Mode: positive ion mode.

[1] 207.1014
189.0908 = 100 C12H13O2+ (loss of H2O), 207.1014 = 92 C12H15O3+ precursor, 149.0231 = 26 C8H5O3+ (loss of C4H10), 147.0803 = 18 C10H11O+ (loss of C2H4O2), 161.0959 = 18 C11H13O+ (loss of CH2O2), 119.0854 = 12 C9H11+ (loss of C3H4O3), 179.0703 = 12 C10H11O3+ (loss of C2H4), 133.1009 = 12 C10H13+ (loss of C2H2O3), 192.0934 = 8, 147.1166 = 6, 105.0695 = 6 C8H9+, 179.0855 = 6, 143.0854 = 5 C11H11+ (loss of CH2O2 + H2O), 99.0074 = 4 C4H3O3+, 189.1242 = 4, 161.1324 = 4, 165.0907 = 4, 192.0780 = 4, 91.0538 = 3, 151.0755 = 3, 109.1008 = 3, 179.1062 = 3
Interpretation: Likely formula C12H14O3 ([M+H]+, ion C12H15O3+). It comes off at 13.5 min.

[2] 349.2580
57.0333 = 100 C3H5O+, 115.0752 = 50 C6H11O2+, 59.0490 = 43 C3H7O+, 157.1219 = 32 C9H17O2+, 99.0800 = 28 C6H11O+, 97.0643 = 21 C6H9O+, 145.1009 = 20 C11H13+, 81.0694 = 20 C6H9+, 285.1838 = 13, 121.1008 = 13 C9H13+, 161.0949 = 13 C11H13O+, 331.1945 = 13, 123.0799 = 13 C8H11O+, 215.1063 = 13, 149.0962 = 13 C10H13O+, 147.0802 = 13 C10H11O+, 117.0904 = 12 C6H13O2+, 247.1341 = 11, 109.1010 = 11 C8H13+, 175.1114 = 11 C12H15O+, 105.0331 = 11 C7H5O+, 201.1274 = 10
Interpretation: Composition C18H37O6+; not identified further. It comes off at 13.5 min.

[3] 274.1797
274.1796 = 100 C17H24NO2+ precursor, 204.1014 = 65 C12H14NO2+ (loss of C5H10), 256.1691 = 20 C17H22NO+ (loss of H2O), 185.1319 = 7 C14H17+ (loss of C3H7NO2), 213.1271 = 3 C15H17O+ (loss of C2H7NO), 187.0748 = 2, 246.1835 = 2, 159.0800 = 1, 187.1480 = 1
Interpretation: Composition C17H24NO2+; not identified further. It comes off at 13.7 min.
Structure candidates for C17H23NO2 [M+H]+, most likely first: C=C1CCCC2(C)C=C3C(=C(C)C(=O)N3CCO)CC12 (0.24); something else (0.76)

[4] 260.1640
260.1642 = 100 C16H22NO2+ precursor, 242.1534 = 18 C16H20NO+ (loss of H2O), 107.0853 = 9 C8H11+, 132.0806 = 6 C9H10N+, 133.0887 = 4, 134.0961 = 3 C9H12N+, 79.0539 = 3 C6H7+, 245.1317 = 3, 113.0594 = 3 C6H9O2+, 105.0696 = 3 C8H9+, 244.0515 = 3, 228.1382 = 3 C15H18NO+ (loss of CH4O), 240.0569 = 3, 200.1073 = 3 C13H14NO+ (loss of C3H8O), 216.0571 = 3, 204.1023 = 3 C12H14NO2+ (loss of C4H8), 148.1118 = 3 C10H14N+, 243.1616 = 2 C16H21NO+•, 214.1228 = 2 C14H16NO+ (loss of C2H6O), 109.0646 = 2 C7H9O+, 232.1134 = 2, 136.0752 = 2 C8H10NO+
Interpretation: Likely formula C16H21NO2 ([M+H]+, ion C16H22NO2+). It comes off at 13.2 min.

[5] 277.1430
193.0493 = 100 C10H9O4+ (loss of C6H12), 217.1220 = 38 C14H17O2+ (loss of C2H4O2), 277.1413 = 28 C16H21O4+ precursor, 161.0596 = 9 C10H9O2+, 199.1115 = 7 C14H15O+ (loss of C2H6O3), 175.1115 = 7 C12H15O+, 259.1322 = 5 C16H19O3+ (loss of H2O), 193.0828 = 5, 189.1272 = 4, 249.1277 = 4, 245.1170 = 4, 231.1373 = 3, 173.0962 = 3, 171.1162 = 3, 235.1326 = 3, 235.1114 = 3, 233.1323 = 2, 111.0803 = 2, 159.0800 = 2, 147.0802 = 2, 207.1017 = 2
Interpretation: Composition C16H21O4+; not identified further. It comes off at 14.0 min.

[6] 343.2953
240.2317 = 100 C15H30NO+, 313.1694 = 12, 327.1847 = 11, 328.1927 = 9
Interpretation: Composition C19H39N2O3+; not identified further. It comes off at 13.9 min.

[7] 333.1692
159.0440 = 100 C10H7O2+, 173.0963 = 18 C12H13O+, 219.1010 = 18 C13H15O3+, 333.1654 = 16 C19H25O5+ precursor, 201.0904 = 16 C13H13O2+, 105.0331 = 9 C7H5O+, 287.1660 = 9, 85.0648 = 8 C5H9O+, 109.1010 = 7 C8H13+, 269.1533 = 7 C18H21O2+ (loss of CH2O2 + H2O), 119.0854 = 7 C9H11+, 147.0806 = 7 C10H11O+, 107.0852 = 7 C8H11+, 157.1011 = 6 C12H13+, 171.1169 = 6 C13H15+, 199.1114 = 5 C14H15O+, 131.0490 = 5 C9H7O+, 159.1161 = 5 C12H15+, 273.1501 = 5, 177.0898 = 5 C11H13O2+, 69.0697 = 5 C5H9+, 177.1280 = 5 C12H17O+
Interpretation: Composition C19H25O5+; not identified further. It comes off at 13.3 min.

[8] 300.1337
256.1442 = 100 C15H18N3O+ (loss of CO2), 300.1340 = 92 C16H18N3O3+ precursor, 213.0894 = 78 C12H11N3O+•, 254.1286 = 62 C15H16N3O+ (loss of CH2O2), 162.0912 = 46 C10H12NO+, 214.1336 = 41 C13H16N3+ (loss of C3H2O3), 164.1068 = 39 C10H14NO+, 214.0972 = 22 C12H12N3O+ (loss of C4H6O2), 212.1181 = 20 C13H14N3+ (loss of C3H4O3), 272.1390 = 20 C15H18N3O2+ (loss of CO), 213.1258 = 20 C13H15N3+•, 136.1118 = 14 C9H14N+, 228.1493 = 13 C14H18N3+ (loss of C2O3), 93.0444 = 12 C5H5N2+, 241.1208 = 12 C14H15N3O+•, 238.1337 = 10 C15H16N3+ (loss of CH2O3), 159.0788 = 9, 282.1238 = 8 C16H16N3O2+ (loss of H2O), 184.0870 = 7 C11H10N3+, 122.0963 = 7 C8H12N+, 117.0446 = 6 C7H5N2+, 226.1336 = 6 C14H16N3+ (loss of C2H2O3)
Interpretation: Likely formula C16H17N3O3 ([M+H]+, ion C16H18N3O3+). It comes off at 14.1 min.

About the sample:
Source given for the study: environmental samples
Instrument: Q Exactive
Preparation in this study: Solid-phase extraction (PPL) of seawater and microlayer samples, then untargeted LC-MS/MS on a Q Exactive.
Sample: setting: seaspray mesocosm; extract: solid-phase extraction (PPL); material: dissolved organic matter
Dataset: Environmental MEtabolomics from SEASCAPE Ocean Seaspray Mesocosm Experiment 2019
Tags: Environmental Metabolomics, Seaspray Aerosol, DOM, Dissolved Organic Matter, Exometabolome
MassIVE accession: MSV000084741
